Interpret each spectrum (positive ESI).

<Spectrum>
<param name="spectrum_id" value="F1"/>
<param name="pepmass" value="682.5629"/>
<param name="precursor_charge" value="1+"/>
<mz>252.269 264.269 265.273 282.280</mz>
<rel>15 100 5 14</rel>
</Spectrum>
Ion C40H76NO7+, likely [M+H-H2O]+ of C40H77NO8; structure open. It comes off at 3136 s.
Peak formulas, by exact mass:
  282.280: C18H36NO+
  264.269: C18H34N+
  252.269: C17H34N+

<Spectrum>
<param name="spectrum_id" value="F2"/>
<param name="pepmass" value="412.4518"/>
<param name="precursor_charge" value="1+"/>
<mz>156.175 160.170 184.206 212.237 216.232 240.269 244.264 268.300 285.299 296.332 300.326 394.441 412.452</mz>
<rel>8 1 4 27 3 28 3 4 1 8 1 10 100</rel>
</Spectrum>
Ion C27H58NO+, likely [M+H]+ of C27H57NO; structure open. Class: Organonitrogen compounds. It comes off at 3160 s.
Peak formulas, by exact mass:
  412.452: C27H58NO+ (precursor)
  394.441: C27H56N+ (loss of H2O)
  300.326: C19H42NO+
  296.332: C20H42N+
  268.300: C18H38N+
  244.264: C15H34NO+
  240.269: C16H34N+
  216.232: C13H30NO+
  212.237: C14H30N+
  184.206: C12H26N+
  156.175: C10H22N+

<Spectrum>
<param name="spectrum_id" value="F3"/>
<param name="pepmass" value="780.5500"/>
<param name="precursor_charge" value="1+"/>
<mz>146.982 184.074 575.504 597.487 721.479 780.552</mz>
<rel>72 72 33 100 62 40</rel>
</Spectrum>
Ion C42H80NNaO8P+, likely [M+Na]+ of C42H80NO8P; structure open. Class: Glycerophospholipids. It comes off at 3186 s.
Peak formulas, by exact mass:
  780.552: C42H80NNaO8P+ (precursor)
  721.479: C39H71NaO8P+ (loss of C3H9N)
  146.982: C2H5NaO4P+

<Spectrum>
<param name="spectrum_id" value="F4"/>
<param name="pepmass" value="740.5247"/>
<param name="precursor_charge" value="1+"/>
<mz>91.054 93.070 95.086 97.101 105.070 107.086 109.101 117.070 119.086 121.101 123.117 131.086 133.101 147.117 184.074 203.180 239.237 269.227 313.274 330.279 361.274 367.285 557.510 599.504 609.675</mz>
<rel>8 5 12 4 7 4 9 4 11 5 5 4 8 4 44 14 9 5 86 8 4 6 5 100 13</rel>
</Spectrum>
Ion formula C41H75NO8P+; adduct and structure open. Class: Glycerophospholipids. It comes off at 3209 s.
Peak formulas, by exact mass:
  599.504: C39H67O4+
  367.285: C22H39O4+
  330.279: C22H36NO+
  313.274: C19H37O3+
  269.227: C20H29+
  239.237: C16H31O+
  203.180: C15H23+
  184.074: C5H15NO4P+
  133.101: C10H13+
  131.086: C10H11+
  123.117: C9H15+
  121.101: C9H13+
  119.086: C9H11+
  109.101: C8H13+
  107.086: C8H11+
  105.070: C8H9+
  95.086: C7H11+
  93.070: C7H9+
  91.054: C7H7+

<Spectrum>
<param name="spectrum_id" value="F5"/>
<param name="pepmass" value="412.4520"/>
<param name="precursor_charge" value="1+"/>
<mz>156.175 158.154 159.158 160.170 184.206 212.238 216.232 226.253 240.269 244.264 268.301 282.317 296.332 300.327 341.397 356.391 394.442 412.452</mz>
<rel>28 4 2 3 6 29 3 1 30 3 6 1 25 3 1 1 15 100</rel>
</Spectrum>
Ion C27H58NO+, likely [M+H]+ of C27H57NO; structure open. It comes off at 3222 s.
Peak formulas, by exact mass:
  412.452: C27H58NO+ (precursor)
  394.442: C27H56N+ (loss of H2O)
  356.391: C23H50NO+ (loss of C4H8)
  300.327: C19H42NO+
  296.332: C20H42N+
  268.301: C18H38N+
  244.264: C15H34NO+
  240.269: C16H34N+
  216.232: C13H30NO+
  212.238: C14H30N+
  184.206: C12H26N+
  160.170: C9H22NO+
  158.154: C9H20NO+
  156.175: C10H22N+

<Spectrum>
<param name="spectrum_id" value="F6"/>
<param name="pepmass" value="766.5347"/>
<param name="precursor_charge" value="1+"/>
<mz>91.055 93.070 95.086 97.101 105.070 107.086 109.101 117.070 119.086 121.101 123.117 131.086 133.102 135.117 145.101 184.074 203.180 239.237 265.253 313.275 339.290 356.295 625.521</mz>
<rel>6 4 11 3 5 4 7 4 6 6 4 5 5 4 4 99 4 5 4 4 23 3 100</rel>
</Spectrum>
Best ion formula, uncertain: C43H77NO8P+. This ion alone may not settle the call. It comes off at 3230 s.
Peak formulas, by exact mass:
  625.521: C41H69O4+
  339.290: C21H39O3+
  239.237: C16H31O+
  203.180: C15H23+
  184.074: C5H15NO4P+
  145.101: C11H13+
  135.117: C10H15+
  133.102: C10H13+
  131.086: C10H11+
  121.101: C9H13+
  119.086: C9H11+
  109.101: C8H13+
  107.086: C8H11+
  105.070: C8H9+
  95.086: C7H11+
  93.070: C7H9+
  91.055: C7H7+

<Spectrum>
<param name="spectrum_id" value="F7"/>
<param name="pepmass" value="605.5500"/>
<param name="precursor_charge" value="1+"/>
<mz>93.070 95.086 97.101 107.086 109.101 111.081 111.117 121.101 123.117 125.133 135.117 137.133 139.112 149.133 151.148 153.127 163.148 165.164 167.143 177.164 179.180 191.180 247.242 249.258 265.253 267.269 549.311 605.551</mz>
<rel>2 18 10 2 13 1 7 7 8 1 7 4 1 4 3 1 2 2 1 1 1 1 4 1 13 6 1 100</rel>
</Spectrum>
Ion formula C39H73O4+; adduct and structure open. It comes off at 3241 s.
Peak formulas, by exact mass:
  605.551: C39H73O4+ (precursor)
  267.269: C18H35O+
  265.253: C18H33O+
  249.258: C18H33+
  247.242: C18H31+
  179.180: C13H23+
  177.164: C13H21+
  165.164: C12H21+
  163.148: C12H19+
  153.127: C10H17O+
  151.148: C11H19+
  149.133: C11H17+
  137.133: C10H17+
  135.117: C10H15+
  125.133: C9H17+
  123.117: C9H15+
  121.101: C9H13+
  111.117: C8H15+
  111.081: C7H11O+
  109.101: C8H13+
  107.086: C8H11+
  97.101: C7H13+
  95.086: C7H11+
  93.070: C7H9+

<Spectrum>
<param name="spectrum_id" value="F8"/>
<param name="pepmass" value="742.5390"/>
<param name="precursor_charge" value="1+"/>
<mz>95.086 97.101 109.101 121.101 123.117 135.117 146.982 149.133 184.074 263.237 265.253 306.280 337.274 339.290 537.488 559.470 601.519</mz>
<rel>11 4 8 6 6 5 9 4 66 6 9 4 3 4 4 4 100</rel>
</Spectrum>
Ion formula C41H77NO8P+; adduct and structure open. Class: Glycerophospholipids. It comes off at 3251 s.
Peak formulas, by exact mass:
  601.519: C39H69O4+
  537.488: C34H65O4+
  265.253: C18H33O+
  263.237: C18H31O+
  184.074: C5H15NO4P+
  135.117: C10H15+
  123.117: C9H15+
  121.101: C9H13+
  109.101: C8H13+
  95.086: C7H11+

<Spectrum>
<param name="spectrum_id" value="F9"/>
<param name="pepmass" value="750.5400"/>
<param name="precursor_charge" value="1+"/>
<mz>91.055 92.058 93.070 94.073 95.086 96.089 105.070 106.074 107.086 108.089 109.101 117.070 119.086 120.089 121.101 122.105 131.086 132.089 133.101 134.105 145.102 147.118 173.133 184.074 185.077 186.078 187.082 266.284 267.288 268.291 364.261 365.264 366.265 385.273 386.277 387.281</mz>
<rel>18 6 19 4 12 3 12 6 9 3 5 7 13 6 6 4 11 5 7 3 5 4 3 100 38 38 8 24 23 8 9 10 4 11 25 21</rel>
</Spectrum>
Precursor ion composition C43H77NO7P+; no structure assigned. It comes off at 3287 s.
Peak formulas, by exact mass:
  266.284: C18H36N+
  186.078: C8H12NO4+
  184.074: C5H15NO4P+
  145.102: C11H13+
  133.101: C10H13+
  131.086: C10H11+
  121.101: C9H13+
  119.086: C9H11+
  117.070: C9H9+
  109.101: C8H13+
  107.086: C8H11+
  105.070: C8H9+
  95.086: C7H11+
  93.070: C7H9+
  91.055: C7H7+

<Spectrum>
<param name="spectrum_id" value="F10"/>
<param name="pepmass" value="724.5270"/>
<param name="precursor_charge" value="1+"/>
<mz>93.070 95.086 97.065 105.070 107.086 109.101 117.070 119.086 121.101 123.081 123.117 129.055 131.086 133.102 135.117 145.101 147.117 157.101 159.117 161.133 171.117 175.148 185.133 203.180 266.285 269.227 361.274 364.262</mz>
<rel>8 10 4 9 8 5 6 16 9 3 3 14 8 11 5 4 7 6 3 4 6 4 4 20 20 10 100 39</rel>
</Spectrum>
Ion formula C41H75NO7P+; adduct and structure open. Class: Glycerophospholipids. It comes off at 3313 s.
Peak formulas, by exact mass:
  361.274: C23H37O3+
  269.227: C20H29+
  266.285: C18H36N+
  203.180: C15H23+
  185.133: C14H17+
  175.148: C13H19+
  171.117: C13H15+
  161.133: C12H17+
  157.101: C12H13+
  147.117: C11H15+
  145.101: C11H13+
  135.117: C10H15+
  133.102: C10H13+
  131.086: C10H11+
  129.055: C6H9O3+
  121.101: C9H13+
  119.086: C9H11+
  117.070: C9H9+
  109.101: C8H13+
  107.086: C8H11+
  105.070: C8H9+
  97.065: C6H9O+
  95.086: C7H11+
  93.070: C7H9+

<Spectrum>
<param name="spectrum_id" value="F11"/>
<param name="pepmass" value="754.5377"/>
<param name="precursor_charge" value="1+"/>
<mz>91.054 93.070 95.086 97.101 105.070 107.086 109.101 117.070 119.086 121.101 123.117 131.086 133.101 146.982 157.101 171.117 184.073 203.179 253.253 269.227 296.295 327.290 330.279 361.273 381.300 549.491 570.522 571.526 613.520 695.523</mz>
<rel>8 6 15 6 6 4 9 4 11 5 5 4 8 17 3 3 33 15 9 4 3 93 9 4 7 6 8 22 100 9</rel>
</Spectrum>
Ion formula C42H77NO8P+; adduct and structure open. It comes off at 3316 s.
Peak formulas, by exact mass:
  613.520: C40H69O4+
  549.491: C35H65O4+
  381.300: C23H41O4+
  361.273: C23H37O3+
  330.279: C22H36NO+
  327.290: C20H39O3+
  253.253: C17H33O+
  203.179: C15H23+
  184.073: C5H15NO4P+
  133.101: C10H13+
  131.086: C10H11+
  123.117: C9H15+
  121.101: C9H13+
  119.086: C9H11+
  117.070: C9H9+
  109.101: C8H13+
  107.086: C8H11+
  105.070: C8H9+
  97.101: C7H13+
  95.086: C7H11+
  93.070: C7H9+
  91.054: C7H7+

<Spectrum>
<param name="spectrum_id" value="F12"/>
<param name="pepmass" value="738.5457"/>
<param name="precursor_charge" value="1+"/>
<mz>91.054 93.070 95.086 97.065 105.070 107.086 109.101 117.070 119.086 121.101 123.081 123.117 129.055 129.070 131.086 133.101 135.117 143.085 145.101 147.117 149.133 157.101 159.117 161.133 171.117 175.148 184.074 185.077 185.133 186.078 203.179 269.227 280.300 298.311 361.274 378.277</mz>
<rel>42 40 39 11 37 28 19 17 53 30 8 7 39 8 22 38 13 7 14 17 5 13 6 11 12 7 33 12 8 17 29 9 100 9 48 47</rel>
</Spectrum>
Ion formula C42H77NO7P+; adduct and structure open. Class: Glycerophospholipids. It comes off at 3388 s.
Peak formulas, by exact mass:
  361.274: C23H37O3+
  298.311: C19H40NO+
  280.300: C19H38N+
  269.227: C20H29+
  203.179: C15H23+
  186.078: C8H12NO4+
  185.133: C14H17+
  184.074: C5H15NO4P+
  175.148: C13H19+
  171.117: C13H15+
  161.133: C12H17+
  159.117: C12H15+
  157.101: C12H13+
  149.133: C11H17+
  147.117: C11H15+
  145.101: C11H13+
  143.085: C11H11+
  135.117: C10H15+
  133.101: C10H13+
  131.086: C10H11+
  129.070: C10H9+
  129.055: C6H9O3+
  123.117: C9H15+
  123.081: C8H11O+
  121.101: C9H13+
  119.086: C9H11+
  117.070: C9H9+
  109.101: C8H13+
  107.086: C8H11+
  105.070: C8H9+
  97.065: C6H9O+
  95.086: C7H11+
  93.070: C7H9+
  91.054: C7H7+

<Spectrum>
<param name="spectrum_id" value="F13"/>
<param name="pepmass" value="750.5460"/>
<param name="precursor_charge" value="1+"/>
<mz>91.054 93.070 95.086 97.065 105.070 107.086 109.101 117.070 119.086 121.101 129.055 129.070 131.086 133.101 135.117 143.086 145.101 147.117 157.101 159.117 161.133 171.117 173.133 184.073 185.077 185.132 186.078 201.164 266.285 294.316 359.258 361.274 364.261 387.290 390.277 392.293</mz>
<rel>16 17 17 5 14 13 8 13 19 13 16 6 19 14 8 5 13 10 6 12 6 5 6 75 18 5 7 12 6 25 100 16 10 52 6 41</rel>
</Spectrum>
Ion formula C43H77NO7P+; adduct and structure open. Class: Glycerophospholipids. It comes off at 3408 s.
Peak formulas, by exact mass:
  387.290: C25H39O3+
  361.274: C23H37O3+
  359.258: C23H35O3+
  294.316: C20H40N+
  266.285: C18H36N+
  201.164: C15H21+
  185.132: C14H17+
  184.073: C5H15NO4P+
  173.133: C13H17+
  171.117: C13H15+
  161.133: C12H17+
  159.117: C12H15+
  157.101: C12H13+
  147.117: C11H15+
  145.101: C11H13+
  143.086: C11H11+
  135.117: C10H15+
  133.101: C10H13+
  131.086: C10H11+
  129.070: C10H9+
  129.055: C6H9O3+
  121.101: C9H13+
  119.086: C9H11+
  117.070: C9H9+
  109.101: C8H13+
  107.086: C8H11+
  105.070: C8H9+
  97.065: C6H9O+
  95.086: C7H11+
  93.070: C7H9+
  91.054: C7H7+

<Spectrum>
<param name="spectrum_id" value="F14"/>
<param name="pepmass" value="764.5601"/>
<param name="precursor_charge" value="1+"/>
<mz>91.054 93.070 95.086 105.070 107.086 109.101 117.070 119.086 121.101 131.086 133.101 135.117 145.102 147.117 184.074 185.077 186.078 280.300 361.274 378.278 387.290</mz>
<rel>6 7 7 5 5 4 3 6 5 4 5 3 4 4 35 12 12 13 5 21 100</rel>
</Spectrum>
Ion formula C44H79NO7P+; adduct and structure open. Class: Glycerophospholipids. It comes off at 3433 s.
Peak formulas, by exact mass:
  387.290: C25H39O3+
  361.274: C23H37O3+
  280.300: C19H38N+
  186.078: C8H12NO4+
  184.074: C5H15NO4P+
  133.101: C10H13+
  131.086: C10H11+
  121.101: C9H13+
  119.086: C9H11+
  107.086: C8H11+
  105.070: C8H9+
  95.086: C7H11+
  93.070: C7H9+
  91.054: C7H7+

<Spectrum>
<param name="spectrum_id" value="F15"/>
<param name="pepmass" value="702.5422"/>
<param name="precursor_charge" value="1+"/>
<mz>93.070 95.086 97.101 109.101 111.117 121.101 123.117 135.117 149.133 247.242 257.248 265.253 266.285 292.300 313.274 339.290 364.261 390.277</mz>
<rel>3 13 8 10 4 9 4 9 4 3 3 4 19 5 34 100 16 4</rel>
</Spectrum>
Ion C39H77NO7P+, likely [M+H]+ of C39H76NO7P; structure open. Class: Glycerophospholipids. It comes off at 3457 s.
Peak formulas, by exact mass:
  390.277: C20H41NO4P+
  339.290: C21H39O3+
  313.274: C19H37O3+
  292.300: C20H38N+
  266.285: C18H36N+
  265.253: C18H33O+
  149.133: C11H17+
  135.117: C10H15+
  123.117: C9H15+
  121.101: C9H13+
  111.117: C8H15+
  109.101: C8H13+
  97.101: C7H13+
  95.086: C7H11+

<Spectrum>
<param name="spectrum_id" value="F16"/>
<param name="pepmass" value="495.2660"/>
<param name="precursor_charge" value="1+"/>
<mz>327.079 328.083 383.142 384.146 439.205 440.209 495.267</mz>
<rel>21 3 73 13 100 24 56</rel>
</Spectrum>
Ion formula C30H40O4P+; adduct and structure open. Class: Organic phosphoric acids and derivatives. It comes off at 3501 s.
Peak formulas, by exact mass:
  495.267: C30H40O4P+ (precursor)
  439.205: C26H32O4P+ (loss of C4H8)
  383.142: C22H24O4P+
  327.079: C18H16O4P+

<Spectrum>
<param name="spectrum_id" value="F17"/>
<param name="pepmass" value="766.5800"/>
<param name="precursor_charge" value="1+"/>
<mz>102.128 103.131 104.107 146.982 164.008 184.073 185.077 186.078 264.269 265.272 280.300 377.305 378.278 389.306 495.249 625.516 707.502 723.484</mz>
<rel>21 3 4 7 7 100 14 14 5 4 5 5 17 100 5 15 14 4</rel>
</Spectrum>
Ion formula C44H81NO7P+; adduct and structure open. It comes off at 3507 s.
Peak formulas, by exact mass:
  707.502: C41H72O7P+ (loss of C3H9N)
  389.306: C25H41O3+
  377.305: C24H41O3+
  280.300: C19H38N+
  264.269: C18H34N+
  184.073: C5H15NO4P+
  102.128: C6H16N+

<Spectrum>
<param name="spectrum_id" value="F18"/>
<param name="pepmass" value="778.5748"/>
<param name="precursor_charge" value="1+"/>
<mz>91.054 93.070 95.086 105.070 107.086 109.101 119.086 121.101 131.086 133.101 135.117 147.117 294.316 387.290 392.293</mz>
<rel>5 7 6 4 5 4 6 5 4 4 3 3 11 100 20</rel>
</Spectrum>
Ion formula C45H81NO7P+; adduct and structure open. Class: Glycerophospholipids. It comes off at 3521 s.
Peak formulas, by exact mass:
  387.290: C25H39O3+
  294.316: C20H40N+
  133.101: C10H13+
  121.101: C9H13+
  119.086: C9H11+
  107.086: C8H11+
  95.086: C7H11+
  93.070: C7H9+
  91.054: C7H7+

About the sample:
Source: Homo sapiens
Instrument: LTQ Orbitrap Velos
Preparation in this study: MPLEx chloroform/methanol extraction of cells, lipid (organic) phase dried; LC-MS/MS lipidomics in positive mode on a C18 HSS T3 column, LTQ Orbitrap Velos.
This injection: method: lipidomics LC-MS/MS, HSST3 column, positive mode; time: 12 h; material: primary lung fibroblasts; treatment: icMERS-CoV infection
Data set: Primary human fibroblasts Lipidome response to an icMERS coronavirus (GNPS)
